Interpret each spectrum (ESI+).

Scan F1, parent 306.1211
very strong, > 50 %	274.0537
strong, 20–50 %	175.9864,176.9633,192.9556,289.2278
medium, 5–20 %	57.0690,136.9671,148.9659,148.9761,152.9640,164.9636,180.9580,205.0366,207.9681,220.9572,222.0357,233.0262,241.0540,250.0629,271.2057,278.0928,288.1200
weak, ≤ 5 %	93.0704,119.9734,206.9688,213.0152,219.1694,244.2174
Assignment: Not annotated. Retention time: 9.0 min.

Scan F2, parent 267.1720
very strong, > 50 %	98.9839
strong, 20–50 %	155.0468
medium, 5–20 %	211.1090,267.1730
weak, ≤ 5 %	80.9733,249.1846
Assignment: Tributyl phosphate, CCCCOP(=O)(OCCCC)OCCCC; C12H27O4P, [M+H]+. No standard was run. Confidence 0.92. Retention time: 8.6 min.
Chance of each structure for C12H27O4P [M+H]+: Tributyl phosphate, CCCCOP(=O)(OCCCC)OCCCC, p=92% | other, p=8%
Annotated peaks: 267.1730 precursor | 211.1090 C8H20O4P+ (C4H8 lost) | 155.0468 C4H12O4P+ (C8H16 lost) | 98.9839 H4O4P+ (C12H24 lost)

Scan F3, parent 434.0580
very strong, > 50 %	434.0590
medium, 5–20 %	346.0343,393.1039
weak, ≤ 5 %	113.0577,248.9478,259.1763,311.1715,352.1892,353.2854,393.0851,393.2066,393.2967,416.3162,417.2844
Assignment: No annotation. Retention time: 9.3 min.

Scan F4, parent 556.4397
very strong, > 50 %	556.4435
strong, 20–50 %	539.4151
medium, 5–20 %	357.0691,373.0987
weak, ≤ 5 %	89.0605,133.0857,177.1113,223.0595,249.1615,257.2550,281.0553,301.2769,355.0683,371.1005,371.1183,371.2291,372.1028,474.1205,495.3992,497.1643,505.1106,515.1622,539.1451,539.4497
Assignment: Likely formula C28H58O9 ([M+NH4]+, ion C28H62NO9+). Confidence 0.97. Retention time: 9.1 min.
Chance of each structure for C28H58O9 [M+NH4]+: Octaethylene glycol monododecyl ether, CCCCCCCCCCCCOCCOCCOCCOCCOCCOCCOCCOCCO, p=50% | CCC(C)CCCCCCCCOCCOCCOCCOCCOCCOCCOCCOCCO (in silico), p=3% | other, p=47%
Annotated peaks: 556.4435 precursor | 539.4151 C28H59O9+ (NH3 lost) | 371.2291 C16H35O9+ (C12H27N lost) | 133.0857 C6H13O3+ | 89.0605 C4H9O2+

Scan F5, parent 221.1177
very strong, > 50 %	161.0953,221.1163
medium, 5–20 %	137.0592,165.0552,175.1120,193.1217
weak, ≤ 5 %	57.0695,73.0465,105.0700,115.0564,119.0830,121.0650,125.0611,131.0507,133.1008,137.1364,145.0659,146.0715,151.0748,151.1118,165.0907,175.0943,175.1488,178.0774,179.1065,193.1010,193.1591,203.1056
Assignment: Composition C13H17O3+; not identified further. Confidence 1.00. Retention time: 8.8 min.
Annotated peaks: 221.1163 precursor | 193.1217 C12H17O2+ (CO lost) | 175.1120 C12H15O+ (CH2O2 lost) | 165.0552 C9H9O3+ (C4H8 lost) | 161.0953 C11H13O+ (C2H4O2 lost) | 137.0592 C8H9O2+ (C5H8O lost)

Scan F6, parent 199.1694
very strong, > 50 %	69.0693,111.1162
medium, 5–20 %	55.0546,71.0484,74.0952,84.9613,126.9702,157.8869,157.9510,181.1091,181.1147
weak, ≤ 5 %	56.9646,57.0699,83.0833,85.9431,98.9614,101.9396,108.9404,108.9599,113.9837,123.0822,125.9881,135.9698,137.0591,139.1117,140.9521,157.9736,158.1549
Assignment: Composition C12H23O2+; not identified further. Confidence 1.00. Retention time: 9.6 min.
Chance of each structure: CC(C)C(=O)OCC(C)(C)C(O)C(C)C as [M+H-H2O]+, p=16% | (1-hydroxy-2,2,4-trimethylpentan-3-yl) 2-methylpropanoate, CC(C)C(=O)OC(C(C)C)C(C)(C)CO as [M+H-H2O]+, p=7% | [(Z)-oct-5-enyl] 2-methylpropanoate, CCC=CCCCCOC(=O)C(C)C as [M+H]+, p=4% | other, p=73%
Annotated peaks: 111.1162 C8H15+ (C4H8O2 lost) | 71.0484 C4H7O+ (C8H16O lost) | 69.0693 C5H9+ (C7H14O2 lost) | 55.0546 C4H7+ (C8H16O2 lost)

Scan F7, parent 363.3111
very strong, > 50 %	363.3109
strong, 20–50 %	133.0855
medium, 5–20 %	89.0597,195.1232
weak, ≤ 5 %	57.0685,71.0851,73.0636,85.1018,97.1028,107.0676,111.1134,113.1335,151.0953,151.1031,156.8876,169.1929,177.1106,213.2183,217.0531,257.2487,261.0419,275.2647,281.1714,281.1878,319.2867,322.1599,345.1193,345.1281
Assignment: Likely formula C20H42O5 ([M+H]+, ion C20H43O5+). Class: Organooxygen compounds. Confidence 0.93. Retention time: 9.8 min.
Chance of each structure for C20H42O5 [M+H]+: 3,6,9,12-Tetraoxatetracosan-1-ol, CCCCCCCCCCCCOCCOCCOCCOCCO, p=30% | 2-[2-[2-(2-dodecan-2-yloxyethoxy)ethoxy]ethoxy]ethanol, CCCCCCCCCCC(C)OCCOCCOCCOCCO, p=8% | other, p=62%
Annotated peaks: 363.3109 precursor | 257.2487 C16H33O2+ (C4H10O3 lost) | 195.1232 C8H19O5+ (C12H24 lost) | 151.0953 C6H15O4+ | 85.1018 C6H13+ | 73.0636 C4H9O+ | 71.0851 C5H11+

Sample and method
Sample origin: Escherichia coli
MS platform: TripleTOF 6600
Strain: W3110
Time: 24 h (stationary phase)
Project: Multi-omics of E coli W3110 microbeMASST submission
